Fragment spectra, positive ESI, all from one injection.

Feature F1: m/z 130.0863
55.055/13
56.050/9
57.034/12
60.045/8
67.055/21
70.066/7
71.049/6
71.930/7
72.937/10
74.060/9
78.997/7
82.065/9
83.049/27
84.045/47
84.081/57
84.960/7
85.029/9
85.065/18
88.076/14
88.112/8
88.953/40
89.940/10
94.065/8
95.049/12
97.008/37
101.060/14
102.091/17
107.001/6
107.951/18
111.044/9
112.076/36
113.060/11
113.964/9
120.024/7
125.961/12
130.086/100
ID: Composition C6H12NO2+; not identified further. Retention time: 1.7 min.
Chance of each structure: 0.12 Nipecotic acid, O=C(O)C1CCCNC1 as [M+H]+; 0.10 Afegostat, OCC1CNCC(O)C1O as [M+H-H2O]+; 0.04 Isonipecotic acid, O=C(O)C1CCNCC1 as [M+H]+; 0.74 something else
Assigned peaks: m/z 55.055 C4H7+ (loss of C2H5NO2); m/z 56.050 C3H6N+ (loss of C3H6O2); m/z 57.034 C3H5O+ (loss of C3H7NO); m/z 60.045 C2H6NO+ (loss of C4H6O); m/z 67.055 C5H7+ (loss of CH5NO2); m/z 70.066 C4H8N+ (loss of C2H4O2); m/z 71.049 C4H7O+ (loss of C2H5NO); m/z 74.060 C3H8NO+ (loss of C3H4O); m/z 82.065 C5H8N+ (loss of CH4O2); m/z 83.049 C5H7O+ (loss of CH5NO); m/z 84.045 C4H6NO+ (loss of C2H6O); m/z 84.081 C5H10N+ (loss of CH2O2); m/z 85.029 C4H5O2+ (loss of C2H7N); m/z 85.065 C5H9O+ (loss of CH3NO); m/z 88.076 C4H10NO+ (loss of C2H2O); m/z 94.065 C6H8N+ (loss of 2 H2O); m/z 95.049 C6H7O+ (loss of H2O + NH3); m/z 101.060 C5H9O2+ (loss of CH3N); m/z 102.091 C5H12NO+ (loss of CO); m/z 112.076 C6H10NO+ (loss of H2O); m/z 113.060 C6H9O2+ (loss of NH3); m/z 130.086 C6H12NO2+ (precursor)

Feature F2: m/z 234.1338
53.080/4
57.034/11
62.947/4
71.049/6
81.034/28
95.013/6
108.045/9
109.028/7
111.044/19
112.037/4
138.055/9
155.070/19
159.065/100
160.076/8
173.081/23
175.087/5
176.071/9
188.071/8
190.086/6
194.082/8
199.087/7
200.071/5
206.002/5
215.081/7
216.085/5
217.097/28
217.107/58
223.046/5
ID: C10H20NO5+; most likely C10H16O5 as [M+NH4]+. No structure assigned. Retention time: 1.3 min.
Chance of each structure for C10H16O5 [M+NH4]+: 0.05 CC(=O)OCC1OCC2OC(C)(C)OC12; 0.04 CC1OCC2OC3OC(C)(C)OC3C2O1; 0.04 Lactone G (AA-DEG), O=C1CCCCC(=O)OCCOCCO1; 0.87 something else
Assigned peaks: m/z 57.034 C3H5O+; m/z 71.049 C4H7O+; m/z 81.034 C5H5O+; m/z 95.013 C5H3O2+; m/z 109.028 C6H5O2+; m/z 111.044 C6H7O2+; m/z 155.070 C8H11O3+ (loss of C2H9NO2); m/z 159.065 C7H11O4+ (loss of C3H9NO); m/z 173.081 C8H13O4+ (loss of C2H7NO); m/z 217.107 C10H17O5+ (loss of NH3)

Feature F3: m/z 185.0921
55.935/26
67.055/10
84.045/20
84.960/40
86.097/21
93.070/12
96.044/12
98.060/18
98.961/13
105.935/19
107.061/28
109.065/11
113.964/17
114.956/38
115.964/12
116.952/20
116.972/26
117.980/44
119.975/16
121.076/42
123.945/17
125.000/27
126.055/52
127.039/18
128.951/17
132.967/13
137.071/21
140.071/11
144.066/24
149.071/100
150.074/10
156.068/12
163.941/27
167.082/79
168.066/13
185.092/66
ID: Composition C8H13N2O3+; not identified further. Retention time: 1.6 min.
Chance of each structure for C8H12N2O3 [M+H]+: 0.22 4-pyrazin-2-ylbutane-1,2,3-triol, OCC(O)C(O)Cc1cnccn1; 0.06 3-[3-(hydroxymethyl)pyrazin-2-yl]propane-1,2-diol, OCc1nccnc1CC(O)CO; 0.72 something else
Assigned peaks: m/z 67.055 C5H7+; m/z 84.045 C4H6NO+; m/z 86.097 C5H12N+ (loss of C3HNO3); m/z 93.070 C7H9+ (loss of CH4N2O3); m/z 96.044 C5H6NO+ (loss of C3H7NO2); m/z 98.060 C5H8NO+ (loss of C3H5NO2); m/z 107.061 C6H7N2+ (loss of C2H6O3); m/z 109.065 C7H9O+ (loss of CH4N2O2); m/z 121.076 C7H9N2+ (loss of CH2O2 + H2O); m/z 126.055 C6H8NO2+ (loss of C2H5NO); m/z 127.039 C6H7O3+ (loss of C2H6N2); m/z 137.071 C7H9N2O+ (loss of CH4O2); m/z 140.071 C7H10NO2+ (loss of CH3NO); m/z 144.066 C6H10NO3+ (loss of C2H3N); m/z 149.071 C8H9N2O+ (loss of 2 H2O); m/z 167.082 C8H11N2O2+ (loss of H2O); m/z 168.066 C8H10NO3+ (loss of NH3); m/z 185.092 C8H13N2O3+ (precursor)

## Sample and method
Organism or sample type: Homo sapiens
Acquired on: Q Exactive
Material: human milk
Keywords: Human milk, Breastmilk
